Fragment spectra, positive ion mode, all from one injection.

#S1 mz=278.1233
{165.0546, 1000} "C9H9O3+"
{137.0597, 978} "C8H9O2+"
{123.0442, 420} "C7H7O2+"
{169.0858, 326} "C9H13O3+"
{197.0809, 256} "C10H13O4+ (loss of CH7NO3)"
{207.0650, 247} "C11H11O4+ (loss of H9NO3)"
{211.0602, 203} "C10H11O5+ (loss of CH9NO2)"
{193.0491, 181} "C10H9O4+ (loss of CH11NO3)"
{213.9224, 154}
{109.0651, 145} "C7H9O+"
{103.0393, 127} "C4H7O3+"
{95.0497, 126} "C6H7O+"
{141.0545, 126} "C7H9O3+"
{225.0748, 117}
{183.0652, 105} "C9H11O4+ (loss of C2H9NO3)"
{155.0702, 95} "C8H11O3+"
{81.0704, 70} "C6H9+"
{151.0391, 63} "C8H7O3+"
{147.0444, 61} "C9H7O2+"
{97.0654, 60} "C6H9O+"
{83.0498, 53} "C5H7O+"
{113.0600, 51} "C6H9O2+"
{243.0865, 51} "C11H15O6+ (loss of H2O + NH3)"
{224.0923, 41} "C11H14NO4+ (loss of 3 H2O)"
{175.0389, 41} "C10H7O3+"
{183.9123, 37}
{119.0497, 34}
{151.0758, 33}
Call: Likely formula C11H16O7 ([M+NH4]+, ion C11H20NO7+). Confidence 0.99. tR 137 s.

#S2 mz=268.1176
{268.1177, 1000} "C13H18NO5+ (precursor)"
{236.0915, 497} "C12H14NO4+ (loss of CH4O)"
{192.0655, 117} "C10H10NO3+ (loss of C3H8O2)"
{218.0808, 57} "C12H12NO3+ (loss of CH6O2)"
{148.0756, 43} "C9H10NO+"
{192.1014, 22} "C11H14NO2+ (loss of C2H4O3)"
{250.1076, 21} "C13H16NO4+ (loss of H2O)"
{136.0617, 21} "C4H10NO4+"
Call: Likely formula C13H17NO5 ([M+H]+, ion C13H18NO5+). Confidence 0.97. tR 134 s.
Chance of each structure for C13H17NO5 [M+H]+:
Dimethachlor Metabolite SYN 530561, COCCN(C(=O)CO)c1c(C)cccc1C(=O)O (43%)
COCCCN1CC23C=CC(O2)C(C(=O)O)C3C1=O (7%)
COC(=O)C1=CN(CCO)C(=O)C2C(CO)=CCC12 (6%)
not listed (44%)

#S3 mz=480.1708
{169.0493, 1000} "C8H9O4+"
{97.0288, 238} "C5H5O2+"
{125.0597, 212} "C7H9O2+"
{115.0391, 195} "C5H7O3+"
{85.0288, 177} "C4H5O2+"
{151.0388, 132} "C8H7O3+"
{111.0443, 96} "C6H7O2+"
{127.0390, 88} "C6H7O3+"
{93.0338, 57} "C6H5O+"
{145.0499, 56} "C6H9O4+"
{81.0340, 31}
Call: Likely formula C19H26O13 ([M+NH4]+, ion C19H30NO13+). Class: Tannins. Confidence 0.99. tR 141 s.

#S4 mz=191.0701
{159.0439, 1000} "C10H7O2+ (loss of CH4O)"
{191.0700, 736} "C11H11O3+ (precursor)"
{131.0491, 220} "C9H7O+ (loss of C2H4O2)"
{119.0856, 76} "C9H11+ (loss of C2O3)"
{103.0545, 58} "C8H7+ (loss of C3H4O3)"
{95.0496, 46} "C6H7O+ (loss of C5H4O2)"
Call: The ion is C11H11O3+. Confidence 1.00. tR 132 s.

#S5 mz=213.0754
{111.0443, 1000} "C6H7O2+"
{121.0286, 255} "C7H5O2+ (loss of C3H8O3)"
{153.0545, 178} "C8H9O3+ (loss of C2H4O2)"
{135.0440, 174} "C8H7O2+ (loss of C2H6O3)"
{163.0387, 106} "C9H7O3+ (loss of CH6O2)"
{84.9601, 63}
{125.0600, 57} "C7H9O2+ (loss of C3H4O3)"
{83.0495, 52} "C5H7O+"
{139.0388, 46} "C7H7O3+ (loss of C3H6O2)"
{181.0495, 32}
Call: The ion is C10H13O5+. Confidence 1.00. tR 132 s.

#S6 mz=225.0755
{193.0494, 1000} "C10H9O4+ (loss of CH4O)"
{165.0545, 708} "C9H9O3+ (loss of C2H4O2)"
{207.0650, 256} "C11H11O4+ (loss of H2O)"
{137.0596, 218} "C8H9O2+ (loss of C3H4O3)"
{109.0650, 167} "C7H9O+"
{175.0389, 140} "C10H7O3+ (loss of CH6O2)"
{147.0438, 136} "C9H7O2+ (loss of C2H6O3)"
{123.0441, 80} "C7H7O2+"
{119.0491, 55} "C8H7O+"
{121.0649, 54} "C8H9O+"
{91.0546, 53} "C7H7+"
{211.0600, 48} "C10H11O5+ (loss of CH2)"
{81.0704, 46} "C6H9+"
{225.0757, 38} "C11H13O5+ (precursor)"
{179.0701, 37}
Call: The ion is C11H13O5+. Confidence 1.00. tR 139 s.

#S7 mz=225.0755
{193.0496, 1000} "C10H9O4+ (loss of CH4O)"
{207.0651, 735} "C11H11O4+ (loss of H2O)"
{165.0546, 704} "C9H9O3+ (loss of C2H4O2)"
{147.0440, 527} "C9H7O2+ (loss of C2H6O3)"
{175.0389, 471} "C10H7O3+ (loss of CH6O2)"
{179.0702, 341} "C10H11O3+ (loss of CH2O2)"
{137.0597, 196} "C8H9O2+ (loss of C3H4O3)"
{109.0651, 149} "C7H9O+"
{123.0442, 143} "C7H7O2+"
{119.0493, 137} "C8H7O+"
{91.0547, 104} "C7H7+"
{121.0286, 77} "C7H5O2+"
{211.0600, 66} "C10H11O5+ (loss of CH2)"
{153.0546, 63} "C8H9O3+ (loss of C3H4O2)"
{225.0751, 62} "C11H13O5+ (precursor)"
{121.0648, 58} "C8H9O+"
{151.0387, 51} "C8H7O3+ (loss of C3H6O2)"
{81.0704, 45} "C6H9+"
{95.0496, 31}
Call: Likely formula C11H12O5 ([M+H]+, ion C11H13O5+). Confidence 0.85. tR 134 s.
Chance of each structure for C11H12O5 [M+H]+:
COC1OC(=O)c2c(O)c(C)c(O)c(C)c21 (in silico) (7%)
COC(=O)C1=COC2OCC34OC3CC1C24 (6%)
COC(=O)c1c(C)cc(=O)c(O)c(O)c1C (4%)
not listed (83%)

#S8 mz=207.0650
{207.0650, 1000} "C11H11O4+ (precursor)"
{147.0439, 988} "C9H7O2+ (loss of C2H4O2)"
{175.0388, 826} "C10H7O3+ (loss of CH4O)"
{193.0494, 383} "C10H9O4+ (loss of CH2)"
{179.0701, 245} "C10H11O3+ (loss of CO)"
{119.0493, 192} "C8H7O+ (loss of C3H4O3)"
{165.0545, 176} "C9H9O3+ (loss of C2H2O)"
{91.0546, 164} "C7H7+"
{148.0519, 53}
{151.0752, 46} "C9H11O2+ (loss of C2O2)"
{189.0543, 34}
Call: The ion is C11H11O4+. Confidence 1.00. tR 133 s.

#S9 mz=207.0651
{207.0650, 1000} "C11H11O4+ (precursor)"
{175.0388, 690} "C10H7O3+ (loss of CH4O)"
{147.0439, 667} "C9H7O2+ (loss of C2H4O2)"
{193.0493, 320} "C10H9O4+ (loss of CH2)"
{165.0545, 136} "C9H9O3+ (loss of C2H2O)"
{91.0546, 116} "C7H7+"
{119.0492, 101} "C8H7O+ (loss of C3H4O3)"
{179.0700, 81} "C10H11O3+ (loss of CO)"
{151.0755, 39} "C9H11O2+ (loss of C2O2)"
{148.0516, 38}
{135.0805, 33} "C9H11O+ (loss of C2O3)"
{189.0541, 32} "C11H9O3+ (loss of H2O)"
Call: The ion is C11H11O4+. Confidence 1.00. tR 139 s.

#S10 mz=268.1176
{268.1176, 1000} "C13H18NO5+ (precursor)"
{236.0915, 483} "C12H14NO4+ (loss of CH4O)"
{192.0652, 107} "C10H10NO3+ (loss of C3H8O2)"
{218.0812, 54} "C12H12NO3+ (loss of CH6O2)"
{148.0755, 46} "C9H10NO+"
{250.1066, 29}
{136.0615, 18}
{192.1015, 17}
Call: Likely formula C13H17NO5 ([M+H]+, ion C13H18NO5+). Confidence 0.97. tR 139 s.
Chance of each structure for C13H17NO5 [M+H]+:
Dimethachlor Metabolite SYN 530561, COCCN(C(=O)CO)c1c(C)cccc1C(=O)O (43%)
COCCCN1CC23C=CC(O2)C(C(=O)O)C3C1=O (7%)
COC(=O)C1=CN(CCO)C(=O)C2C(CO)=CCC12 (6%)
not listed (44%)

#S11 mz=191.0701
{159.0439, 1000} "C10H7O2+ (loss of CH4O)"
{191.0701, 710} "C11H11O3+ (precursor)"
{131.0491, 219} "C9H7O+ (loss of C2H4O2)"
{119.0856, 72} "C9H11+ (loss of C2O3)"
{103.0545, 54} "C8H7+ (loss of C3H4O3)"
{95.0495, 41} "C6H7O+ (loss of C5H4O2)"
{91.0546, 31} "C7H7+"
{79.0548, 31} "C6H7+"
{132.0569, 31}
Call: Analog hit: Sinapyl alcohol | COc1cc(C=CCO)cc(OC)c1O | [M+H-H2O]+ | delta -2.0157 | -H2. Ion formula C11H11O3+. The scaffold is a hypothesis. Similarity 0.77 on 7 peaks. tR 138 s.

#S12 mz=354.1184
{174.0548, 1000} "C10H8NO2+"
{146.0598, 159} "C9H8NO+"
{354.1182, 146} "C16H20NO8+ (precursor)"
{118.0652, 80} "C8H8N+"
{85.0289, 66} "C4H5O2+"
{132.0446, 59} "C8H6NO+"
{313.0899, 35}
Call: Likely formula C16H19NO8 ([M+H]+, ion C16H20NO8+). Confidence 0.99. tR 138 s.
Chance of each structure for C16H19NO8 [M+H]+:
O=C(O)C(OC1OC(CO)C(O)C(O)C1O)c1c[nH]c2ccccc12 (in silico) (13%)
2-oxindole-3-acetyl-glucose, O=C(CC1C(=O)Nc2ccccc21)OC1OC(CO)C(O)C(O)C1O (9%)
O=C(O)Cc1cn(OC2OC(CO)C(O)C(O)C2O)c2ccccc12 (9%)
not listed (69%)

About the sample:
Species: Stachytarpheta cayennensis
Acquired on: Q Exactive
This injection: latitude and longitude as deposited: 21.64 N, 158.06 W; extract: methanol-water (4:1); material: plant; method: C18 reverse phase, positive mode, Q Exactive
Project: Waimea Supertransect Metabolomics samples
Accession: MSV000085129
